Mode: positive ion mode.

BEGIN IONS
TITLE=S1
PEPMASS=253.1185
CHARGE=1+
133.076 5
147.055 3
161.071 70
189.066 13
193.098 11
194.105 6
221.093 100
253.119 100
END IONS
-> Ion C12H17N2O4+, likely [M+H]+ of C12H16N2O4; structure open. It comes off at 331 s.
Peaks: m/z 253.119 precursor | m/z 221.093 C11H13N2O3+ (loss of CH4O) | m/z 193.098 C10H13N2O2+ (loss of C2H4O2) | m/z 189.066 C10H9N2O2+ (loss of C2H8O2) | m/z 161.071 C9H9N2O+ (loss of C3H8O3) | m/z 133.076 C8H9N2+ (loss of C4H8O4)
Ranked candidates for C12H16N2O4 [M+H]+: 11% methyl 3-[5-(3-methoxy-3-oxopropyl)pyrazin-2-yl]propanoate, COC(=O)CCc1cnc(CCC(=O)OC)cn1 | 89% none of these

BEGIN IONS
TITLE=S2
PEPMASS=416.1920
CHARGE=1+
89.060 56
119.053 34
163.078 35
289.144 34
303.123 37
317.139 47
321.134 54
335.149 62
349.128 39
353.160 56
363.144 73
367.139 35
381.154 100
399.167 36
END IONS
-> Ion C19H30NO9+, likely [M+NH4]+ of C19H26O9; structure open. It comes off at 332 s.
Peaks: m/z 381.154 C19H25O8+ (loss of H2O + NH3) | m/z 367.139 C18H23O8+ (loss of CH7NO) | m/z 363.144 C19H23O7+ (loss of 2 H2O + NH3) | m/z 353.160 C18H25O7+ (loss of CH5NO2) | m/z 349.128 C18H21O7+ (loss of CH9NO2) | m/z 335.149 C18H23O6+ (loss of CH7NO3) | m/z 321.134 C17H21O6+ (loss of C2H9NO3) | m/z 317.139 C18H21O5+ (loss of CH9NO4) | m/z 303.123 C17H19O5+ (loss of C2H11NO4) | m/z 289.144 C17H21O4+ (loss of C2H9NO5) | m/z 89.060 C4H9O2+

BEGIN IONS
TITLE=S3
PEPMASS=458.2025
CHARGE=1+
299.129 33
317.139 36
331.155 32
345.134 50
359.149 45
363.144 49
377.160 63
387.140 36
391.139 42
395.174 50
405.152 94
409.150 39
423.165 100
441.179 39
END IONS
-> Ion C21H32NO10+, likely [M+NH4]+ of C21H28O10; structure open. It comes off at 332 s.
Peaks: m/z 423.165 C21H27O9+ (loss of H2O + NH3) | m/z 409.150 C20H25O9+ (loss of CH7NO) | m/z 391.139 C20H23O8+ (loss of CH9NO2) | m/z 377.160 C20H25O7+ (loss of CH7NO3) | m/z 363.144 C19H23O7+ (loss of C2H9NO3) | m/z 359.149 C20H23O6+ (loss of CH9NO4) | m/z 345.134 C19H21O6+ (loss of C2H11NO4) | m/z 331.155 C19H23O5+ (loss of C2H9NO5) | m/z 317.139 C18H21O5+ (loss of C3H11NO5) | m/z 299.129 C18H19O4+ (loss of C3H13NO6)

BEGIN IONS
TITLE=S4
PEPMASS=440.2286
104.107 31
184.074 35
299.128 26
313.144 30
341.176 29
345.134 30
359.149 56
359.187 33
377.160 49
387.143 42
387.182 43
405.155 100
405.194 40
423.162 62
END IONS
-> Unassigned. It comes off at 335 s.

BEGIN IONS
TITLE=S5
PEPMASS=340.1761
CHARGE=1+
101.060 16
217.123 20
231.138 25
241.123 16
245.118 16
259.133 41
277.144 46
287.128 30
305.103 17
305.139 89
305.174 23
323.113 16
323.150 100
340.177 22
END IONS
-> Ion C17H26NO6+, likely [M+NH4]+ of C17H22O6; structure open. It comes off at 336 s.
Peaks: m/z 340.177 precursor | m/z 323.150 C17H23O6+ (loss of NH3) | m/z 305.139 C17H21O5+ (loss of H2O + NH3) | m/z 287.128 C17H19O4+ (loss of 2 H2O + NH3) | m/z 277.144 C16H21O4+ (loss of CH5NO2) | m/z 259.133 C16H19O3+ (loss of CH7NO3) | m/z 245.118 C15H17O3+ (loss of C2H9NO3) | m/z 241.123 C16H17O2+ (loss of CH9NO4) | m/z 231.138 C15H19O2+ (loss of C2H7NO4) | m/z 217.123 C14H17O2+ (loss of C3H9NO4) | m/z 101.060 C5H9O2+

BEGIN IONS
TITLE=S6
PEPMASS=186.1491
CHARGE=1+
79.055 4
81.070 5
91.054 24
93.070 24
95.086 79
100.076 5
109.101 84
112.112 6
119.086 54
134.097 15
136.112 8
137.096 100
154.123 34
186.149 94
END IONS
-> Composition C10H20NO2+; not identified further. It comes off at 340 s.
Peaks: m/z 186.149 precursor | m/z 154.123 C9H16NO+ (loss of CH4O) | m/z 137.096 C9H13O+ (loss of CH7NO) | m/z 136.112 C9H14N+ (loss of CH6O2) | m/z 134.097 C9H12N+ (loss of CH8O2) | m/z 119.086 C9H11+ (loss of CH9NO2) | m/z 112.112 C7H14N+ (loss of C3H6O2) | m/z 109.101 C8H13+ (loss of C2H7NO2) | m/z 100.076 C5H10NO+ (loss of C5H10O) | m/z 95.086 C7H11+ (loss of C3H9NO2) | m/z 93.070 C7H9+ (loss of C3H11NO2) | m/z 91.054 C7H7+ (loss of C3H13NO2) | m/z 81.070 C6H9+ (loss of C4H11NO2)

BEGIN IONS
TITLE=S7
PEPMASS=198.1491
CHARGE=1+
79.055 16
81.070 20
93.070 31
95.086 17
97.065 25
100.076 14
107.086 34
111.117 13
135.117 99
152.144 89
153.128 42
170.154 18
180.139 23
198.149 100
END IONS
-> Composition C11H20NO2+; not identified further. It comes off at 340 s.
Peaks: m/z 198.149 precursor | m/z 180.139 C11H18NO+ (loss of H2O) | m/z 170.154 C10H20NO+ (loss of CO) | m/z 153.128 C10H17O+ (loss of CH3NO) | m/z 152.144 C10H18N+ (loss of CH2O2) | m/z 135.117 C10H15+ (loss of CH5NO2) | m/z 111.117 C8H15+ (loss of C3H5NO2) | m/z 107.086 C8H11+ (loss of C3H9NO2) | m/z 100.076 C5H10NO+ (loss of C6H10O) | m/z 97.065 C6H9O+ (loss of C5H11NO) | m/z 95.086 C7H11+ (loss of C4H9NO2) | m/z 93.070 C7H9+ (loss of C4H11NO2) | m/z 81.070 C6H9+ (loss of C5H11NO2) | m/z 79.055 C6H7+ (loss of C5H13NO2)

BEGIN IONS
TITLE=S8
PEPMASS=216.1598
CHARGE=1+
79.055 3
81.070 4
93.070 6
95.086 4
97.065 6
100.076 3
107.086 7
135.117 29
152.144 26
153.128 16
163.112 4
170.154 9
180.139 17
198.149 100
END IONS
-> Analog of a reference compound (CCCC(C)CC(CN)CC(=O)O); mass difference +27.9949, +CO. (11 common, 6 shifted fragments) That gives C11H21NO3 ([M+H]+). Treat the relationship as a lead only. It comes off at 340 s.
Peaks: m/z 198.149 C11H20NO2+ (loss of H2O) | m/z 180.139 C11H18NO+ (loss of 2 H2O) | m/z 170.154 C10H20NO+ (loss of CH2O2) | m/z 163.112 C11H15O+ (loss of 2 H2O + NH3) | m/z 153.128 C10H17O+ (loss of CH5NO2) | m/z 152.144 C10H18N+ (loss of CH2O2 + H2O) | m/z 135.117 C10H15+ (loss of CH7NO3) | m/z 107.086 C8H11+ (loss of C3H11NO3) | m/z 100.076 C5H10NO+ (loss of C6H12O2) | m/z 97.065 C6H9O+ (loss of C5H13NO2) | m/z 95.086 C7H11+ (loss of C4H11NO3) | m/z 93.070 C7H9+ (loss of C4H13NO3) | m/z 81.070 C6H9+ (loss of C5H13NO3) | m/z 79.055 C6H7+ (loss of C5H15NO3)

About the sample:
Source given for the study: Ocean Environmental Samples
MS platform: Q Exactive
Sample metadata: method: Q Exactive
Study: 220420 EcoHABMBARI0421 EnvMetabOrbi
Keywords: Ocean
